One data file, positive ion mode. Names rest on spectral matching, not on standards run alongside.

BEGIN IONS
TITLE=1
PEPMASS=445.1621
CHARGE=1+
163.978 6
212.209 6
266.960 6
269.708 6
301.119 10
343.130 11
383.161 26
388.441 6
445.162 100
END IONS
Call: C17H30N2NaO8S+; most likely C17H30N2O8S as [M+Na]+. No structure assigned. This ion alone may not settle the call. RT 119 s.
Annotated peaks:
163.978: C5H3NNaO2S+
343.130: C13H24N2NaO5S+
383.161: C16H28N2NaO5S+
445.162: C17H30N2NaO8S+ precursor

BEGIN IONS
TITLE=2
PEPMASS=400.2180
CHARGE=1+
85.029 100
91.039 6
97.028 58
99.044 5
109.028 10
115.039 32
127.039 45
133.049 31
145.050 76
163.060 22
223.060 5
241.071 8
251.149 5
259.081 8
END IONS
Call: C16H34NO10+; most likely C16H30O10 as [M+NH4]+. No structure assigned. Likely class: Fatty Acyls. RT 117 s.
Annotated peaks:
85.029: C4H5O2+
91.039: C3H7O3+
97.028: C5H5O2+
99.044: C5H7O2+
109.028: C6H5O2+
115.039: C5H7O3+
127.039: C6H7O3+
133.049: C5H9O4+
145.050: C6H9O4+
163.060: C6H11O5+
251.149: C11H23O6+
Ranked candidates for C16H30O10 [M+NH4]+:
CC(C)CCOC1OC(COC2OCC(O)C(O)C2O)C(O)C(O)C1O: 13%
CCCCCOC1OC(COC2OCC(O)C(O)C2O)C(O)C(O)C1O (in silico): 7%
something else: 80%

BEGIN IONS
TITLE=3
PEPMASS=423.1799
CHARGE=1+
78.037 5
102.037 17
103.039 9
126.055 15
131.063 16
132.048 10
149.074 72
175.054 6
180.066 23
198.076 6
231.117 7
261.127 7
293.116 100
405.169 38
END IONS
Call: C17H31N2O8S+; most likely C17H30N2O8S as [M+H]+. No structure assigned. RT 117 s.
Annotated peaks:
78.037: C2H8NS+
102.037: C4H8NS+
103.039: C4H7O3+
126.055: C6H8NO2+
131.063: C5H11N2S+
132.048: C5H10NOS+
149.074: C5H13N2OS+
180.066: C9H10NO3+
198.076: C9H12NO4+
231.117: C10H19N2O2S+
261.127: C11H21N2O3S+
293.116: C11H21N2O5S+
405.169: C17H29N2O7S+
Ranked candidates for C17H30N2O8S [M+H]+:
CC(C)(CO)C(O)C(=O)NCCC(=O)NCCSC(=O)CC(O)CCC(=O)O: 11%
CC(O)(CC(=O)O)CC(=O)SCCNC(=O)CCNC(=O)C(O)C(C)(C)CO (in silico): 5%
something else: 84%

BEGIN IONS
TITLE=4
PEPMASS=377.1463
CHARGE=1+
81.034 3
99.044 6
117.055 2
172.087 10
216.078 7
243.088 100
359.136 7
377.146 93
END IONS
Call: Putatively Riboflavin (C17H20N4O6, [M+H]+): c1(C)cc2nc3c(=O)[nH]c(=O)nc-3n(CC(O)C(O)C(O)CO)c2cc1C. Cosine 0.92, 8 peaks. RT 122 s.
Annotated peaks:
81.034: C5H5O+
99.044: C5H7O2+
117.055: C5H9O3+
172.087: C10H10N3+
216.078: C11H10N3O2+
359.136: C17H19N4O5+
377.146: C17H21N4O6+ precursor

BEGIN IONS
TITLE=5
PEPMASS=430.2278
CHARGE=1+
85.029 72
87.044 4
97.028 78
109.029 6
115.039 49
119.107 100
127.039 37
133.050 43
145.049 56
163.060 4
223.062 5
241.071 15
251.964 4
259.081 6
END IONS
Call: Composition C17H36NO11+; not identified further. RT 117 s.
Annotated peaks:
85.029: C4H5O2+
97.028: C5H5O2+
109.029: C6H5O2+
115.039: C5H7O3+
119.107: C6H15O2+
127.039: C6H7O3+
133.050: C5H9O4+
145.049: C6H9O4+
163.060: C6H11O5+

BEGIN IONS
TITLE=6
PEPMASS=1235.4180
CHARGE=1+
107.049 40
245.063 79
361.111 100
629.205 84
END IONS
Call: No annotation. RT 125 s.

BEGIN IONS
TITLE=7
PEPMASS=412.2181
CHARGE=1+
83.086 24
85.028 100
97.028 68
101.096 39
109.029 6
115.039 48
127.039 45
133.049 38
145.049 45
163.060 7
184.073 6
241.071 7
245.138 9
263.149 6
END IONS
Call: C17H30O10, [M+NH4]+: 3-Hexenylvicianoside or an isomer (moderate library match). CCC=CCCOC1OC(COC2OCC(O)C(O)C2O)C(O)C(O)C1O. RT 129 s.
Annotated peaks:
83.086: C6H11+
85.028: C4H5O2+
97.028: C5H5O2+
101.096: C6H13O+
109.029: C6H5O2+
115.039: C5H7O3+
127.039: C6H7O3+
133.049: C5H9O4+
145.049: C6H9O4+
163.060: C6H11O5+
245.138: C12H21O5+
263.149: C12H23O6+

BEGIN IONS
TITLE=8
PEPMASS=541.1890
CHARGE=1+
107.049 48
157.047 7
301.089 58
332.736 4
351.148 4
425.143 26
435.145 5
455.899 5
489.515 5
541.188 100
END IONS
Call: C23H34NaO13+; most likely C23H34O13 as [M+Na]+. No structure assigned. RT 127 s.
Annotated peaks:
107.049: C7H7O+
157.047: C5H10NaO4+
301.089: C11H18NaO8+
541.188: C23H34NaO13+ precursor

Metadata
Sample origin: Cucumis melo and Bacillus subtilis
Instrument: Q Exactive
Preparation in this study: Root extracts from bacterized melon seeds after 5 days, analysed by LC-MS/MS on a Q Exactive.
Sample: setting: root position: extremo; material: seed root; strain: FZB42; time: 5 days
Dataset: Bacterized roots 3
Keywords: bacterial interactions
